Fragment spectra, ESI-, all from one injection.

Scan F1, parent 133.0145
Peak: 68.1023 / 299
Peak: 71.0139 / 518 [C3H3O2-]
Peak: 115.0041 / 544 [C4H3O4-]
Peak: 133.0153 / 999 [C4H5O5- (precursor)]
Assignment: Ion formula C4H5O5-; adduct and structure open. Estimated probability 1.00. RT = 9.4 min Collision energy 40.

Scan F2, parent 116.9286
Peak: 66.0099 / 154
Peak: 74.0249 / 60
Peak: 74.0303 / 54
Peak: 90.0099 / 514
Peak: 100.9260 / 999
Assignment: Not annotated. RT = 9.5 min Collision energy 40.

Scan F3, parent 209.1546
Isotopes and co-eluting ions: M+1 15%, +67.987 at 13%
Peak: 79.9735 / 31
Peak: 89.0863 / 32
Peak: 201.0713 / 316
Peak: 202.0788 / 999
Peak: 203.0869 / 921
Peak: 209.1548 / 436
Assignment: Unknown. RT = 8.7 min Collision energy 40.

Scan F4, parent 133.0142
Peak: 59.0140 / 107 [C2H3O2-]
Peak: 71.0141 / 572 [C3H3O2-]
Peak: 72.9930 / 137 [C2HO3-]
Peak: 82.9421 / 97
Peak: 115.0038 / 999 [C4H3O4-]
Peak: 133.0151 / 794 [C4H5O5- (precursor)]
Assignment: Ion formula C4H5O5-; adduct and structure open. Estimated probability 1.00. RT = 8.6 min Collision energy 40.

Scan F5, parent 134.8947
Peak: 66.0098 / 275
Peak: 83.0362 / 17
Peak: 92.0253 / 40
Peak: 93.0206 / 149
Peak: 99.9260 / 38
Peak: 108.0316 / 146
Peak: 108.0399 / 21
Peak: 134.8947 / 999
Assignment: Unknown. RT = 9.4 min Collision energy 40.

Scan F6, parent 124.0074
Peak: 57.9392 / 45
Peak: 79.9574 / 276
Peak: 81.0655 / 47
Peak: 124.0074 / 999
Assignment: Likely formula C2H7NO3S ([M-H]-, ion C2H6NO3S-). Estimated probability 0.98. RT = 9.3 min Collision energy 30.
Structure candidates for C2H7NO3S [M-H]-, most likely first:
Taurine, NCCS(=O)(=O)O: 0.48
dimethylsulfamic acid, CN(C)S(=O)(=O)O: 0.04
something else: 0.48

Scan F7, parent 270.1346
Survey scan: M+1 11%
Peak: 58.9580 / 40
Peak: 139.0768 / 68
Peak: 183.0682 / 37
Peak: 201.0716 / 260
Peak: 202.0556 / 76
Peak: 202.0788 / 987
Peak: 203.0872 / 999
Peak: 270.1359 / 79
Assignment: No annotation. RT = 8.7 min Collision energy 40.

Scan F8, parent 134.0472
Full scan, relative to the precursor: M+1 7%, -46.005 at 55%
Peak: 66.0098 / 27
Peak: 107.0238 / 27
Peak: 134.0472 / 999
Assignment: Ion formula C5H4N5-; adduct and structure open. Estimated probability 1.00. RT = 9.1 min Collision energy 10.

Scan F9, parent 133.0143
Peak: 69.9031 / 232
Peak: 71.0141 / 735 [C3H3O2-]
Peak: 80.0097 / 289
Peak: 92.1032 / 245
Peak: 115.0039 / 999 [C4H3O4-]
Peak: 124.1234 / 204
Peak: 133.0148 / 857 [C4H5O5- (precursor)]
Assignment: Ion formula C4H5O5-; adduct and structure open. Estimated probability 1.00. RT = 9.0 min Collision energy 40.

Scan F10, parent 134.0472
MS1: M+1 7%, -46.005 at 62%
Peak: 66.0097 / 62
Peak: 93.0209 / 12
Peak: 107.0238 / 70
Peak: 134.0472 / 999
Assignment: Ion formula C5H4N5-; adduct and structure open. Estimated probability 1.00. RT = 8.7 min Collision energy 10.

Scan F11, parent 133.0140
Peak: 59.0141 / 255 [C2H3O2-]
Peak: 71.0140 / 609 [C3H3O2-]
Peak: 115.0040 / 608 [C4H3O4-]
Peak: 133.0150 / 999 [C4H5O5- (precursor)]
Assignment: Ion formula C4H5O5-; adduct and structure open. Estimated probability 1.00. RT = 9.1 min Collision energy 40.

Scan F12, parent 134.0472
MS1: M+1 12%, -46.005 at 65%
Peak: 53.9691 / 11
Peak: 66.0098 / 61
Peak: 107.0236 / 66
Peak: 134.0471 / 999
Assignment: Ion formula C5H4N5-; adduct and structure open. Estimated probability 0.99. RT = 8.8 min Collision energy 10.

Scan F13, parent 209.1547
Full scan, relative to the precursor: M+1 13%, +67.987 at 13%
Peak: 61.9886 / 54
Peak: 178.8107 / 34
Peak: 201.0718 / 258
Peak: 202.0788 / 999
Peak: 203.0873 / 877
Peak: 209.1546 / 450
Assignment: Not annotated. RT = 8.8 min Collision energy 40.

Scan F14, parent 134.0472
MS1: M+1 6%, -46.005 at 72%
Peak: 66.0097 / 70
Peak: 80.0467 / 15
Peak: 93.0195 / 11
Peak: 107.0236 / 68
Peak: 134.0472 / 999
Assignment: Ion formula C5H4N5-; adduct and structure open. Estimated probability 1.00. RT = 8.5 min Collision energy 10.

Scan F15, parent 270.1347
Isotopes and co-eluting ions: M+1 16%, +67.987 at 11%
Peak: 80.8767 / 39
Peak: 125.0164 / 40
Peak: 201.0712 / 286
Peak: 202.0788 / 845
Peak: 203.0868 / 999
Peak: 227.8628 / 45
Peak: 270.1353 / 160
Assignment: Unknown. RT = 9.1 min Collision energy 40.

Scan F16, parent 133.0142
Peak: 51.0175 / 163
Peak: 59.0145 / 149 [C2H3O2-]
Peak: 71.0139 / 539 [C3H3O2-]
Peak: 115.0037 / 999 [C4H3O4-]
Peak: 133.0149 / 534 [C4H5O5- (precursor)]
Assignment: Ion formula C4H5O5-; adduct and structure open. Estimated probability 1.00. RT = 8.8 min Collision energy 40.

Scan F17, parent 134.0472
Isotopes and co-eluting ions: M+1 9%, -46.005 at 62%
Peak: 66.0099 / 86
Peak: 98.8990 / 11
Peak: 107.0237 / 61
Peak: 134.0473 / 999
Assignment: Ion formula C5H4N5-; adduct and structure open. Estimated probability 0.99. RT = 8.4 min Collision energy 10.

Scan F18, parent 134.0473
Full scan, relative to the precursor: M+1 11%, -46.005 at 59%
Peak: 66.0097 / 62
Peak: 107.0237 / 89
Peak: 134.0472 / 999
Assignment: Ion formula C5H4N5-; adduct and structure open. Estimated probability 1.00. RT = 8.6 min Collision energy 10.

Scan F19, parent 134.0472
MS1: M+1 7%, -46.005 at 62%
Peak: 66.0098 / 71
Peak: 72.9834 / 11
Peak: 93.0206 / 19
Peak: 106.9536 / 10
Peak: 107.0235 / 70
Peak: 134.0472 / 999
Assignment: Ion formula C5H4N5-; adduct and structure open. Estimated probability 1.00. RT = 8.9 min Collision energy 10.

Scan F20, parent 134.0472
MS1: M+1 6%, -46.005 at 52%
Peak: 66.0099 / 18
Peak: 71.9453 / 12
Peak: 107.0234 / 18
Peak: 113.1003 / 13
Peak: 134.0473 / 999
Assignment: Ion formula C5H4N5-; adduct and structure open. Estimated probability 0.98. RT = 9.4 min Collision energy 10.

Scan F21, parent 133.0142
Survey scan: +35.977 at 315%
Peak: 53.9545 / 78
Peak: 66.0099 / 124
Peak: 71.0138 / 617 [C3H3O2-]
Peak: 72.9932 / 129 [C2HO3-]
Peak: 115.0038 / 999 [C4H3O4-]
Peak: 133.0149 / 751 [C4H5O5- (precursor)]
Assignment: Ion formula C4H5O5-; adduct and structure open. Estimated probability 1.00. RT = 8.5 min Collision energy 40.

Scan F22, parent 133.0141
Peak: 59.0138 / 138 [C2H3O2-]
Peak: 71.0138 / 615 [C3H3O2-]
Peak: 115.0040 / 999 [C4H3O4-]
Peak: 133.0146 / 492 [C4H5O5- (precursor)]
Assignment: Ion formula C4H5O5-; adduct and structure open. Estimated probability 1.00. RT = 8.7 min Collision energy 40.

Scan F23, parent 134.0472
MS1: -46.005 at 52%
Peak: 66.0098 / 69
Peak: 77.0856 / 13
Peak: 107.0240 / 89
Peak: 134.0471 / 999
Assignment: Ion formula C5H4N5-; adduct and structure open. Estimated probability 0.99. RT = 9.0 min Collision energy 10.

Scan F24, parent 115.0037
Peak: 71.0140 / 999 [C3H3O2-]
Peak: 72.0052 / 469
Peak: 88.8716 / 466
Assignment: Likely formula C4H4O4 ([M-H]-, ion C4H3O4-). Estimated probability 0.97. RT = 9.3 min Collision energy 10.
Structure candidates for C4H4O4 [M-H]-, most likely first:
Fumaric acid, O=C(O)C=CC(=O)O: 0.41
2-methyl-3-oxooxirane-2-carboxylic acid, CC1(C(=O)O)OC1=O: 0.05
3,4-dioxobutanoic acid, O=CC(=O)CC(=O)O: 0.04
something else: 0.50

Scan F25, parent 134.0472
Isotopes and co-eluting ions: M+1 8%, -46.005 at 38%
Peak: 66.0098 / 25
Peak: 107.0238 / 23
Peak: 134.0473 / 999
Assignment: Ion formula C5H4N5-; adduct and structure open. Estimated probability 1.00. RT = 9.2 min Collision energy 10.

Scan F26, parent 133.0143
Peak: 59.0139 / 557 [C2H3O2-]
Peak: 71.0141 / 446 [C3H3O2-]
Peak: 115.0039 / 999 [C4H3O4-]
Peak: 133.0152 / 989 [C4H5O5- (precursor)]
Assignment: Ion formula C4H5O5-; adduct and structure open. Estimated probability 1.00. RT = 9.0 min Collision energy 40.

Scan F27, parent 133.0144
Peak: 66.0100 / 458
Peak: 71.0140 / 605 [C3H3O2-]
Peak: 115.0040 / 666 [C4H3O4-]
Peak: 133.0151 / 999 [C4H5O5- (precursor)]
Assignment: Ion formula C4H5O5-; adduct and structure open. Estimated probability 1.00. RT = 9.3 min Collision energy 40.

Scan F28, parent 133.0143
Peak: 71.0140 / 523 [C3H3O2-]
Peak: 115.0039 / 999 [C4H3O4-]
Peak: 133.0149 / 955 [C4H5O5- (precursor)]
Assignment: Ion formula C4H5O5-; adduct and structure open. Estimated probability 1.00. RT = 8.9 min Collision energy 40.

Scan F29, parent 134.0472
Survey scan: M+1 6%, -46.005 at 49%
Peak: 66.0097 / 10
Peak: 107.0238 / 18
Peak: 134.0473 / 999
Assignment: Ion formula C5H4N5-; adduct and structure open. Estimated probability 1.00. RT = 9.1 min Collision energy 10.

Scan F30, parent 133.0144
Peak: 58.9528 / 269
Peak: 59.0141 / 222 [C2H3O2-]
Peak: 66.0098 / 395
Peak: 71.0140 / 442 [C3H3O2-]
Peak: 115.0038 / 710 [C4H3O4-]
Peak: 133.0155 / 999 [C4H5O5- (precursor)]
Assignment: Ion formula C4H5O5-; adduct and structure open. Estimated probability 1.00. RT = 9.2 min Collision energy 40.

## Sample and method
Instrument: Thermo Orbitrap Exploris 120
Sample metadata: run type: pooled QC; material: Colon; chromatography: HILIC; Premier ZHILIC column (2.1 × 100 mm, 1.7 μm)
Dataset: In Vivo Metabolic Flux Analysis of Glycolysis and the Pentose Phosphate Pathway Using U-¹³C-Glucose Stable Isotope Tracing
